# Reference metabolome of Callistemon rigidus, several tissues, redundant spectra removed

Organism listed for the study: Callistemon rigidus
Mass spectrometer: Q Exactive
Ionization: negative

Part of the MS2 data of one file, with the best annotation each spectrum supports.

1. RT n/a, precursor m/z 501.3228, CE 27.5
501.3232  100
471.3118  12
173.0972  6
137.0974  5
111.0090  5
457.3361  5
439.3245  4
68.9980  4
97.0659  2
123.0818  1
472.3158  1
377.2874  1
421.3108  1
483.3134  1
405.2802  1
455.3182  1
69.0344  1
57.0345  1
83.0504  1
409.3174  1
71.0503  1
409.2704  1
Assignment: Ion formula C30H45O6-; adduct and structure open. Confidence 1.00.

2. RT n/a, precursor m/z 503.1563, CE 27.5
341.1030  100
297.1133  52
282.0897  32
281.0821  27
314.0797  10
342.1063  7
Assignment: Ion formula C25H27O11-; adduct and structure open. Confidence 0.97.

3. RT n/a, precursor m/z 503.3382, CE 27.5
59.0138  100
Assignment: Ion formula probably C30H47O6-. Confidence 0.73.

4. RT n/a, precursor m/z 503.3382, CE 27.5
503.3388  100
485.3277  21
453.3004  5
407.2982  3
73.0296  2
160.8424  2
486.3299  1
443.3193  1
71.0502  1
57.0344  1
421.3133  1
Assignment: Ion formula C30H47O6-; adduct and structure open. Confidence 1.00.

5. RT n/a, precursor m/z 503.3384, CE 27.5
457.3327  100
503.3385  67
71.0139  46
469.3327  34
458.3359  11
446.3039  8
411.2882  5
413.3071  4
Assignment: Ion formula C30H47O6-; adduct and structure open. Confidence 1.00.
